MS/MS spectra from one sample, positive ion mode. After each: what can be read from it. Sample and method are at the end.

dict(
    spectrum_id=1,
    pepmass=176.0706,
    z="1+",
    peak_list=[(56.9648,92),(84.9600,50),(98.9754,50),(103.0545,79,"C8H7+ (C2H3NO2 lost)"),(112.9914,50),(130.0654,239,"C9H8N+ (CH2O2 lost)"),(131.0019,75),(131.0496,207,"C9H7O+ (CH3NO lost)"),(146.0607,324,"C9H8NO+ (CH2O lost)"),(147.0680,70,"C9H9NO+•"),(148.0764,180,"C9H10NO+ (CO lost)"),(158.0604,107,"C10H8NO+ (H2O lost)"),(159.0682,67,"C10H9NO+•"),(176.0708,999,"C10H10NO2+ precursor")]
)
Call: Likely formula C10H9NO2 ([M+H]+, ion C10H10NO2+). (p = 0.94). Retention time: 241 s.

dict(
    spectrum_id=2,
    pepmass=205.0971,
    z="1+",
    peak_list=[(118.0653,424,"C8H8N+ (C3H5NO2 lost)"),(119.0687,39),(130.0654,40,"C9H8N+ indolylmethyl (quinolinium)"),(132.0811,135,"C9H10N+ (C2H3NO2 lost)"),(142.0653,50,"C10H8N+ (CH5NO2 lost)"),(143.0731,56),(144.0811,254,"C10H10N+ (CH3NO2 lost)"),(145.0844,31),(146.0603,999,"C9H8NO+ (C2H5NO lost)"),(147.0636,111),(159.0920,91,"C10H11N2+ tryptophan immonium"),(170.0603,87,"C11H8NO+ (H2O + NH3 lost)"),(188.0710,237,"C11H10NO2+ (NH3 lost)"),(189.0745,36)]
)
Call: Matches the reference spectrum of Tryptophan. Formula C11H12N2O2, ion [M+H]+, structure NC(Cc1c[nH]c2ccccc12)C(=O)O. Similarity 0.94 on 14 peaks. Retention time: 175 s.

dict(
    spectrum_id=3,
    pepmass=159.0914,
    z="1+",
    peak_list=[(72.9376,72),(72.9867,112),(106.9925,112),(115.0543,390,"C9H7+ (CH4N2 lost)"),(116.0565,72),(117.0576,292,"C8H7N+•"),(118.0650,143,"C8H8N+ (C2H3N lost)"),(130.0653,774,"C9H8N+ (CH3N lost)"),(132.0807,999,"C9H10N+ (HCN lost)"),(133.0849,100),(142.0654,301,"C10H8N+ (NH3 lost)"),(143.0719,95),(144.0812,139),(159.0921,238,"C10H11N2+ precursor")]
)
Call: Likely formula C10H10N2 ([M+H]+, ion C10H11N2+). (p = 0.93). Retention time: 339 s.
Candidates for C10H10N2 [M+H]+, with the chance of each: 0.19 1,2,3,4-tetrahydropyrrolo[2,3-b]indole, c1ccc2c3c([nH]c2c1)NCC3; 0.07 4-(1H-pyridin-4-ylidene)-1H-pyridine, C1=CC(=C2C=CNC=C2)C=CN1; 0.05 3-(aziridin-2-yl)-1H-indole, c1ccc2c(C3CN3)c[nH]c2c1; 0.05 1,2,3,4-tetrahydropyrrolo[3,4-b]indole, c1ccc2c3c([nH]c2c1)CNC3; 0.04 2-(1H-indol-3-yl)ethanimine, N=CCc1c[nH]c2ccccc12; 0.60 something else

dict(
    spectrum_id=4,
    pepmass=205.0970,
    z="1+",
    peak_list=[(118.0653,388,"C8H8N+ (C3H5NO2 lost)"),(119.0687,37),(130.0653,40,"C9H8N+ indolylmethyl (quinolinium)"),(132.0811,120,"C9H10N+ (C2H3NO2 lost)"),(142.0654,56,"C10H8N+ (CH5NO2 lost)"),(143.0731,58),(144.0810,268,"C10H10N+ (CH3NO2 lost)"),(145.0844,30),(146.0603,999,"C9H8NO+ (C2H5NO lost)"),(147.0637,109),(159.0921,108,"C10H11N2+ tryptophan immonium"),(170.0603,97,"C11H8NO+ (H2O + NH3 lost)"),(188.0710,222,"C11H10NO2+ (NH3 lost)"),(189.0743,31)]
)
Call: Level 2: Tryptophan | C11H12N2O2 | [M+H]+ | NC(Cc1c[nH]c2ccccc12)C(=O)O. Class: Indoles and derivatives. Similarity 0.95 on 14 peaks. Retention time: 336 s.

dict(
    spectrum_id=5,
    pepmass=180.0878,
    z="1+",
    peak_list=[(97.9686,58),(110.0707,27,"C5H8N3+ (C2H2N2O lost)"),(114.0919,86),(136.0508,40,"C6H6N3O+ (CH4N2 lost)"),(137.0460,88,"C5H5N4O+ (C2H5N lost)"),(137.0706,32),(138.0544,22,"C5H6N4O+•"),(152.0928,37,"C6H10N5+ (CO lost)"),(153.0778,51,"C6H9N4O+ (HCN lost)"),(158.9703,26),(165.0648,115,"C6H7N5O+•"),(176.9806,23),(178.0726,26),(180.0882,999,"C7H10N5O+ precursor")]
)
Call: Likely formula C7H9N5O ([M+H]+, ion C7H10N5O+). (p = 0.96). Retention time: 281 s.
Candidates for C7H9N5O [M+H]+, with the chance of each: 0.12 6-(dimethylamino)-7,9-dihydropurin-8-one, CN(C)c1ncnc2[nH]c(=O)[nH]c12; 0.88 something else

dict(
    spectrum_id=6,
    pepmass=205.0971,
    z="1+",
    peak_list=[(118.0653,408,"C8H8N+ (C3H5NO2 lost)"),(119.0688,39),(130.0655,45,"C9H8N+ indolylmethyl (quinolinium)"),(132.0811,131,"C9H10N+ (C2H3NO2 lost)"),(142.0653,44,"C10H8N+ (CH5NO2 lost)"),(143.0730,60),(144.0810,236,"C10H10N+ (CH3NO2 lost)"),(145.0843,40),(146.0603,999,"C9H8NO+ (C2H5NO lost)"),(147.0636,89),(159.0921,98,"C10H11N2+ tryptophan immonium"),(170.0608,84,"C11H8NO+ (H2O + NH3 lost)"),(188.0710,253,"C11H10NO2+ (NH3 lost)"),(189.0746,36)]
)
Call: Tryptophan, C11H12N2O2, [M+H]+, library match (level 2). SMILES NC(Cc1c[nH]c2ccccc12)C(=O)O Stereochemistry is not determined. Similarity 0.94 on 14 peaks. Retention time: 332 s.

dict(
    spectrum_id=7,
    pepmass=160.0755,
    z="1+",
    peak_list=[(72.9866,16),(105.0703,17),(115.0545,203,"C9H7+ (CH3NO lost)"),(116.0581,21),(117.0575,135,"C8H7N+•"),(118.0649,60,"C8H8N+ (C2H2O lost)"),(130.0653,541,"C9H8N+ (CH2O lost)"),(131.0715,88),(132.0810,633,"C9H10N+ (CO lost)"),(133.0842,76),(142.0658,73,"C10H8N+ (H2O lost)"),(143.0731,127,"C10H9N+•"),(144.0775,15),(160.0760,999,"C10H10NO+ precursor")]
)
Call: The ion is C10H10NO+. Likely class: Quinolines and derivatives. (p = 1.00). Retention time: 231 s.

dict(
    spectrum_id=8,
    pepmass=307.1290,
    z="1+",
    peak_list=[(130.0652,206,"C9H8N+"),(144.0809,226,"C10H10N+"),(146.0601,167,"C9H8NO+"),(160.0759,347,"C10H10NO+"),(186.0916,221,"C12H12NO+"),(188.0711,446,"C11H10NO2+"),(197.1073,113,"C13H13N2+"),(198.0912,174,"C13H12NO+"),(202.0868,269,"C12H12NO2+"),(218.0815,999,"C12H12NO3+ (C3H7NO2 lost)"),(241.0979,125,"C14H13N2O2+ (CH6O3 lost)"),(272.0922,111,"C15H14NO4+ (H2O + NH3 lost)"),(289.1178,150,"C15H17N2O4+ (H2O lost)"),(305.1576,107)]
)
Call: Likely formula C15H18N2O5 ([M+H]+, ion C15H19N2O5+). (p = 0.95). Retention time: 322 s.

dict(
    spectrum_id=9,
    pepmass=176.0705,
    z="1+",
    peak_list=[(56.9643,116),(82.9806,86),(103.0546,100,"C8H7+ (C2H3NO2 lost)"),(122.0194,108),(130.0655,542,"C9H8N+ (CH2O2 lost)"),(131.0014,119),(131.0492,322,"C9H7O+ (CH3NO lost)"),(131.0694,89),(146.0605,213,"C9H8NO+ (CH2O lost)"),(147.0681,100,"C9H9NO+•"),(148.0758,227,"C9H10NO+ (CO lost)"),(149.0128,98),(158.0605,212,"C10H8NO+ (H2O lost)"),(176.0707,999,"C10H10NO2+ precursor")]
)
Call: The ion is C10H10NO2+. (p = 1.00). Retention time: 239 s.

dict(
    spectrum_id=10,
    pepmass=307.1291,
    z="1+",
    peak_list=[(144.0814,189,"C10H10N+"),(146.0601,189,"C9H8NO+"),(160.0763,430,"C10H10NO+"),(176.0701,129,"C10H10NO2+"),(184.0754,163,"C12H10NO+"),(186.0919,207,"C12H12NO+"),(188.0709,521,"C11H10NO2+"),(197.1083,146,"C13H13N2+"),(198.0918,294,"C13H12NO+"),(202.0875,142,"C12H12NO2+"),(213.1029,164,"C13H13N2O+ (C2H6O4 lost)"),(218.0814,999,"C12H12NO3+ (C3H7NO2 lost)"),(241.0963,157),(289.1181,150,"C15H17N2O4+ (H2O lost)")]
)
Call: Likely formula C15H18N2O5 ([M+H]+, ion C15H19N2O5+). (p = 0.93). Retention time: 312 s.

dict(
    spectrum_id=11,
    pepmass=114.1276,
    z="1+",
    peak_list=[(55.0540,196,"C4H7+ (C3H9N lost)"),(56.0576,55),(56.9646,184),(70.0637,50),(72.9362,87),(74.0601,97),(75.0250,60),(79.0554,42),(82.0135,70),(82.9799,164),(83.0856,999,"C6H11+ (CH5N lost)"),(86.9933,55),(96.0083,54),(114.1284,98,"C7H16N+ precursor")]
)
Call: The ion is C7H16N+. Likely class: Organonitrogen compounds. (p = 1.00). Retention time: 261 s.

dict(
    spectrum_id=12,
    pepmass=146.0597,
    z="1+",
    peak_list=[(62.9821,85),(80.9930,92),(84.9598,94),(91.0541,678,"C7H7+ (C2HNO lost)"),(104.0091,115),(117.0571,175,"C8H7N+•"),(117.0703,157),(118.0656,999,"C8H8N+ (CO lost)"),(119.0689,103),(122.0188,142),(124.0157,102),(128.0497,121,"C9H6N+ (H2O lost)"),(143.0727,114),(144.0806,418)]
)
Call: The ion is C9H8NO+. Possibly formed in the source. (p = 1.00). Retention time: 337 s.

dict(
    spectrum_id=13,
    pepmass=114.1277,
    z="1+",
    peak_list=[(55.0544,91,"C4H7+ (C3H9N lost)"),(55.9339,34),(56.9652,178),(70.0303,35),(70.0654,59,"C4H8N+ (C3H8 lost)"),(72.9375,139),(74.9317,40),(75.0251,50),(81.0695,49),(82.9807,112),(83.0856,999,"C6H11+ (CH5N lost)"),(90.9477,129),(93.0365,45),(114.1287,94,"C7H16N+ precursor")]
)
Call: The ion is C7H16N+. Likely class: Organonitrogen compounds. (p = 1.00). Retention time: 264 s.

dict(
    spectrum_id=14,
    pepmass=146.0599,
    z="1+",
    peak_list=[(80.9926,64),(91.0544,726,"C7H7+ (C2HNO lost)"),(92.0576,78),(115.0542,71),(117.0576,173,"C8H7N+•"),(117.0701,134),(118.0653,999,"C8H8N+ (CO lost)"),(119.0688,102),(122.0199,100),(124.0153,70),(128.0506,85,"C9H6N+ (H2O lost)"),(143.0732,119),(144.0810,379),(146.0605,87,"C9H8NO+ precursor")]
)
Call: The ion is C9H8NO+. Possibly formed in the source. (p = 1.00). Retention time: 338 s.

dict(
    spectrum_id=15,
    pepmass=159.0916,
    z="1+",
    peak_list=[(63.0020,111),(72.9862,283),(106.9925,192),(115.0546,354,"C9H7+ (CH4N2 lost)"),(116.9760,92),(117.0571,399,"C8H7N+•"),(118.0645,158,"C8H8N+ (C2H3N lost)"),(130.0655,999,"C9H8N+ (CH3N lost)"),(132.0808,871,"C9H10N+ (HCN lost)"),(133.0845,99),(142.0656,237,"C10H8N+ (NH3 lost)"),(143.0723,77),(144.0809,165),(159.0922,163,"C10H11N2+ precursor")]
)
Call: Likely formula C10H10N2 ([M+H]+, ion C10H11N2+). (p = 0.92). Retention time: 337 s.
Candidates for C10H10N2 [M+H]+, with the chance of each: 0.18 1,2,3,4-tetrahydropyrrolo[2,3-b]indole, c1ccc2c3c([nH]c2c1)NCC3; 0.07 4-(1H-pyridin-4-ylidene)-1H-pyridine, C1=CC(=C2C=CNC=C2)C=CN1; 0.05 3-(aziridin-2-yl)-1H-indole, c1ccc2c(C3CN3)c[nH]c2c1; 0.05 1,2,3,4-tetrahydropyrrolo[3,4-b]indole, c1ccc2c3c([nH]c2c1)CNC3; 0.04 2-(1H-indol-3-yl)ethanimine, N=CCc1c[nH]c2ccccc12; 0.61 something else

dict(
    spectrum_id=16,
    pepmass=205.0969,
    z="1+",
    peak_list=[(118.0653,391,"C8H8N+ (C3H5NO2 lost)"),(119.0686,36),(130.0654,39,"C9H8N+ indolylmethyl (quinolinium)"),(132.0810,121,"C9H10N+ (C2H3NO2 lost)"),(142.0653,56,"C10H8N+ (CH5NO2 lost)"),(143.0729,60),(144.0809,270,"C10H10N+ (CH3NO2 lost)"),(145.0844,31),(146.0602,999,"C9H8NO+ (C2H5NO lost)"),(147.0637,113),(159.0920,105,"C10H11N2+ tryptophan immonium"),(170.0604,95,"C11H8NO+ (H2O + NH3 lost)"),(188.0710,221,"C11H10NO2+ (NH3 lost)"),(189.0743,31)]
)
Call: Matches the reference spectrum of Tryptophan. Formula C11H12N2O2, ion [M+H]+, structure NC(Cc1c[nH]c2ccccc12)C(=O)O. No standard was run, so an isomer is possible. Class: Organoheterocyclic compounds / Indoles and derivatives. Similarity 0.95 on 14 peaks. Retention time: 338 s.

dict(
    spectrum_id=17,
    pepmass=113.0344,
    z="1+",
    peak_list=[(68.0130,79,"C3H2NO+ (CH3NO lost)"),(70.0286,976,"C3H4NO+ (HNCO lost)"),(71.0324,44),(95.0241,109,"C4H3N2O+ (H2O lost)"),(96.0081,999,"C4H2NO2+ (NH3 lost)"),(97.0108,56),(113.0347,434,"C4H5N2O2+ precursor")]
)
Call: The ion is C4H5N2O2+. (p = 1.00). Retention time: 216 s.

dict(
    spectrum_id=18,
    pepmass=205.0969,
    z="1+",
    peak_list=[(118.0653,407,"C8H8N+ (C3H5NO2 lost)"),(119.0687,34),(130.0655,47,"C9H8N+ indolylmethyl (quinolinium)"),(132.0810,130,"C9H10N+ (C2H3NO2 lost)"),(142.0655,52,"C10H8N+ (CH5NO2 lost)"),(143.0730,57),(144.0811,259,"C10H10N+ (CH3NO2 lost)"),(145.0845,35),(146.0603,999,"C9H8NO+ (C2H5NO lost)"),(147.0636,120),(159.0921,102,"C10H11N2+ tryptophan immonium"),(170.0605,90,"C11H8NO+ (H2O + NH3 lost)"),(188.0710,228,"C11H10NO2+ (NH3 lost)"),(189.0741,29)]
)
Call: Putatively Tryptophan (C11H12N2O2, [M+H]+): NC(Cc1c[nH]c2ccccc12)C(=O)O. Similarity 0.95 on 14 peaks. Retention time: 177 s.

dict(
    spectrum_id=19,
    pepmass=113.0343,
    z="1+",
    peak_list=[(68.0131,64,"C3H2NO+ (CH3NO lost)"),(70.0287,926,"C3H4NO+ (HNCO lost)"),(71.0322,39),(95.0241,130,"C4H3N2O+ (H2O lost)"),(96.0081,999,"C4H2NO2+ (NH3 lost)"),(97.0113,42),(113.0346,484,"C4H5N2O2+ precursor")]
)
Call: The ion is C4H5N2O2+. Likely class: Diazines. (p = 1.00). Retention time: 219 s.

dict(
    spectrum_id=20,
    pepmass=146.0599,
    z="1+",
    peak_list=[(60.9862,113),(80.9926,178),(91.0546,921,"C7H7+ (C2HNO lost)"),(99.0046,99),(104.0084,221),(106.0041,120),(117.0576,179,"C8H7N+•"),(117.0708,106),(118.0653,999,"C8H8N+ (CO lost)"),(122.0189,320),(124.0154,225),(128.0495,215,"C9H6N+ (H2O lost)"),(144.0806,483),(146.0604,143,"C9H8NO+ precursor")]
)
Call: The ion is C9H8NO+. Possibly formed in the source. (p = 1.00). Retention time: 335 s.

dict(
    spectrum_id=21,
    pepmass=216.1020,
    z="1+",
    peak_list=[(84.9597,86),(96.9957,48),(98.9754,37),(102.0204,39),(112.9915,251),(115.0077,62),(130.0649,469,"C9H8N+ (C4H6O2 lost)"),(131.0019,222),(133.0156,45),(144.0805,44,"C10H10N+ (C3H4O2 lost)"),(149.0131,63),(158.0601,999,"C10H8NO+ (C3H6O lost)"),(159.0651,193),(216.1017,74,"C13H14NO2+ precursor")]
)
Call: Likely formula C13H13NO2 ([M+H]+, ion C13H14NO2+). (p = 0.95). Retention time: 289 s.

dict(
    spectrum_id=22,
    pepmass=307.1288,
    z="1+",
    peak_list=[(130.0650,173,"C9H8N+"),(144.0809,333,"C10H10N+"),(146.0607,115,"C9H8NO+"),(160.0755,386,"C10H10NO+"),(173.1075,118,"C11H13N2+"),(186.0917,193,"C12H12NO+"),(188.0709,418,"C11H10NO2+"),(197.1072,155,"C13H13N2+"),(198.0914,212,"C13H12NO+"),(202.0866,271,"C12H12NO2+"),(217.0980,250,"C12H13N2O2+ (C3H6O3 lost)"),(218.0813,999,"C12H12NO3+ (C3H7NO2 lost)"),(289.1178,164,"C15H17N2O4+ (H2O lost)"),(305.1573,303)]
)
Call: Likely formula C15H18N2O5 ([M+H]+, ion C15H19N2O5+). (p = 0.95). Retention time: 324 s.

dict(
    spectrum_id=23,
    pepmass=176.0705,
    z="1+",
    peak_list=[(84.9598,50),(88.0139,42),(98.9757,56),(103.0545,55,"C8H7+ (C2H3NO2 lost)"),(125.0200,36),(130.0655,158,"C9H8N+ (CH2O2 lost)"),(131.0010,72),(131.0496,160,"C9H7O+ (CH3NO lost)"),(146.0603,210,"C9H8NO+ (CH2O lost)"),(147.0676,69,"C9H9NO+•"),(148.0762,168,"C9H10NO+ (CO lost)"),(158.0608,73,"C10H8NO+ (H2O lost)"),(159.0679,78,"C10H9NO+•"),(176.0708,999,"C10H10NO2+ precursor")]
)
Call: Likely formula C10H9NO2 ([M+H]+, ion C10H10NO2+). (p = 0.94). Retention time: 242 s.

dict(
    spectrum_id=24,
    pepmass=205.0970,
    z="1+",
    peak_list=[(118.0653,390,"C8H8N+ (C3H5NO2 lost)"),(119.0687,34),(130.0654,46,"C9H8N+ indolylmethyl (quinolinium)"),(132.0811,125,"C9H10N+ (C2H3NO2 lost)"),(142.0652,50,"C10H8N+ (CH5NO2 lost)"),(143.0730,57),(144.0810,271,"C10H10N+ (CH3NO2 lost)"),(145.0847,31),(146.0603,999,"C9H8NO+ (C2H5NO lost)"),(147.0636,106),(159.0922,96,"C10H11N2+ tryptophan immonium"),(170.0604,88,"C11H8NO+ (H2O + NH3 lost)"),(188.0710,228,"C11H10NO2+ (NH3 lost)"),(189.0742,33)]
)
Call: [M+H]+, C11H12N2O2, NC(Cc1c[nH]c2ccccc12)C(=O)O, Tryptophan [level 2]. Belongs to Organoheterocyclic compounds / Indoles and derivatives. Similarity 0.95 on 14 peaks. Retention time: 335 s.

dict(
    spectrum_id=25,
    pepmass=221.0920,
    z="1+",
    peak_list=[(84.0095,241),(84.9600,156),(94.0645,85,"C6H8N+"),(98.9756,135),(112.9906,175),(130.0654,577,"C9H8N+ (C2H5NO3 lost)"),(131.0015,95),(131.0687,126),(132.0442,613,"C8H6NO+ (C3H7NO2 lost)"),(141.9589,107),(157.0769,261,"C10H9N2+ (CH2O2 + H2O lost)"),(158.0602,999,"C10H8NO+ (CH5NO2 lost)"),(159.0658,112),(175.0868,478,"C10H11N2O+ (CH2O2 lost)")]
)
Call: Likely formula C11H12N2O3 ([M+H]+, ion C11H13N2O3+). (p = 0.92). Retention time: 272 s.
Candidates for C11H12N2O3 [M+H]+, with the chance of each: 0.48 Oxindolylalanine, NC(CC1C(=O)Nc2ccccc21)C(=O)O; 0.08 O=C(O)C1CC2c3ccccc3NOC2N1; 0.03 O=C(O)C1CC2(O)c3ccccc3NC2N1; 0.41 something else

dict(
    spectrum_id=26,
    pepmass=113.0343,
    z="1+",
    peak_list=[(68.0131,73,"C3H2NO+ (CH3NO lost)"),(70.0287,946,"C3H4NO+ (HNCO lost)"),(71.0319,34),(95.0242,117,"C4H3N2O+ (H2O lost)"),(96.0081,999,"C4H2NO2+ (NH3 lost)"),(97.0115,40),(113.0346,454,"C4H5N2O2+ precursor")]
)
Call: The ion is C4H5N2O2+. Likely class: Diazines. (p = 1.00). Retention time: 221 s.

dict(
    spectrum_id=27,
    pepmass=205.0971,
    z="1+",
    peak_list=[(118.0654,418,"C8H8N+ (C3H5NO2 lost)"),(119.0689,34),(130.0655,44,"C9H8N+ indolylmethyl (quinolinium)"),(132.0810,131,"C9H10N+ (C2H3NO2 lost)"),(142.0656,56,"C10H8N+ (CH5NO2 lost)"),(143.0730,57),(144.0811,261,"C10H10N+ (CH3NO2 lost)"),(145.0846,28),(146.0603,999,"C9H8NO+ (C2H5NO lost)"),(147.0636,103),(159.0921,91,"C10H11N2+ tryptophan immonium"),(170.0607,87,"C11H8NO+ (H2O + NH3 lost)"),(188.0710,232,"C11H10NO2+ (NH3 lost)"),(189.0742,31)]
)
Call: Tryptophan, C11H12N2O2, [M+H]+, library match (level 2). SMILES NC(Cc1c[nH]c2ccccc12)C(=O)O Isomers are not excluded. Compound class: Organoheterocyclic compounds > Indoles and derivatives. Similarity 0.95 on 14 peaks. Retention time: 333 s.

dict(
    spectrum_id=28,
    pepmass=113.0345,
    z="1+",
    peak_list=[(68.0130,85,"C3H2NO+ (CH3NO lost)"),(70.0287,999,"C3H4NO+ (HNCO lost)"),(71.0321,46),(95.0242,99,"C4H3N2O+ (H2O lost)"),(96.0081,986,"C4H2NO2+ (NH3 lost)"),(97.0111,49),(113.0347,494,"C4H5N2O2+ precursor")]
)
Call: The ion is C4H5N2O2+. Likely class: Diazines. (p = 1.00). Retention time: 222 s.

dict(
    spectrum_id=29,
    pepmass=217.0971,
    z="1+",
    peak_list=[(84.0089,194,"C3H2NO2+"),(84.9591,306),(102.0201,184),(112.9913,313),(130.0656,248,"C9H8N+ (C3H5NO2 lost)"),(131.0022,297),(144.0805,999,"C10H10N+ (C2H3NO2 lost)"),(145.0812,259),(146.0969,185,"C10H12N+ (C2HNO2 lost)"),(158.0847,386,"C10H10N2+•"),(171.0923,173,"C11H11N2+ (CH2O2 lost)"),(173.1078,454,"C11H13N2+ (CO2 lost)"),(184.0630,422,"C11H8N2O+•"),(199.0879,283,"C12H11N2O+ (H2O lost)")]
)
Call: Likely formula C12H12N2O2 ([M+H]+, ion C12H13N2O2+). (p = 0.71). Retention time: 313 s.

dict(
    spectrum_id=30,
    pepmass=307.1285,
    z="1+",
    peak_list=[(130.0652,187,"C9H8N+"),(144.0809,237,"C10H10N+"),(146.0596,132,"C9H8NO+"),(156.0810,158,"C11H10N+"),(160.0761,396,"C10H10NO+"),(184.0759,127,"C12H10NO+"),(186.0919,154,"C12H12NO+"),(188.0710,412,"C11H10NO2+"),(197.1082,112,"C13H13N2+"),(202.0864,404,"C12H12NO2+"),(218.0813,999,"C12H12NO3+ (C3H7NO2 lost)"),(219.0846,122),(245.1285,113,"C14H17N2O2+ (CH2O3 lost)"),(289.1188,125,"C15H17N2O4+ (H2O lost)")]
)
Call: Likely formula C15H18N2O5 ([M+H]+, ion C15H19N2O5+). (p = 0.95). Retention time: 321 s.

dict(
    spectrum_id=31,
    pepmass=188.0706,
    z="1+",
    peak_list=[(55.9341,215),(56.9421,102),(72.9364,114),(84.9597,98),(115.0545,104,"C9H7+ (C2H3NO2 lost)"),(118.0650,901,"C8H8N+ (C3H2O2 lost)"),(118.9419,329),(128.0503,277,"C9H6N+ (C2H4O2 lost)"),(130.0655,120,"C9H8N+ (C2H2O2 lost)"),(135.9465,96),(136.9526,111),(143.0736,159,"C10H9N+•"),(144.0820,168,"C10H10N+ (CO2 lost)"),(146.0597,999,"C9H8NO+ (C2H2O lost)")]
)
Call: The ion is C11H10NO2+. (p = 1.00). Retention time: 329 s.

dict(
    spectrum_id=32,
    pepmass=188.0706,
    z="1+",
    peak_list=[(84.0807,146),(84.9596,69),(97.9697,106),(98.9754,62),(113.0351,257),(115.0536,112,"C9H7+ (C2H3NO2 lost)"),(117.0695,92,"C9H9+ (C2HNO2 lost)"),(118.0652,999,"C8H8N+ (C3H2O2 lost)"),(118.9427,149),(143.0728,180,"C10H9N+•"),(144.0817,220,"C10H10N+ (CO2 lost)"),(146.0603,421,"C9H8NO+ (C2H2O lost)"),(149.0134,73),(170.0615,78)]
)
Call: The ion is C11H10NO2+. (p = 1.00). Retention time: 222 s.

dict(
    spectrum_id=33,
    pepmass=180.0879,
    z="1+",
    peak_list=[(97.9691,21),(110.0716,29,"C5H8N3+ (C2H2N2O lost)"),(114.0916,15),(136.0381,39,"C5H4N4O+•"),(136.0502,34,"C6H6N3O+ (CH4N2 lost)"),(136.0625,21,"C5H6N5+ (C2H4O lost)"),(137.0459,83,"C5H5N4O+ (C2H5N lost)"),(137.0709,17),(138.0544,19,"C5H6N4O+•"),(152.0932,39,"C6H10N5+ (CO lost)"),(153.0773,51,"C6H9N4O+ (HCN lost)"),(165.0649,117,"C6H7N5O+•"),(178.0725,27),(180.0883,999,"C7H10N5O+ precursor")]
)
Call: Likely formula C7H9N5O ([M+H]+, ion C7H10N5O+). Likely class: Imidazopyrimidines. (p = 0.99). Retention time: 285 s.
Candidates for C7H9N5O [M+H]+, with the chance of each: 0.12 6-(dimethylamino)-7,9-dihydropurin-8-one, CN(C)c1ncnc2[nH]c(=O)[nH]c12; 0.88 something else

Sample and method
Species: Pseudomonas fluorescens
MS platform: maXis
Preparation in this study: Cultures grown in DMBgly, KsB, MM9 or R4 media; extracts analysed by LC-MS/MS on a maXis qTOF.
Run details: strain: Pf0-1 LK194 Gac+; medium: DMBgly
Data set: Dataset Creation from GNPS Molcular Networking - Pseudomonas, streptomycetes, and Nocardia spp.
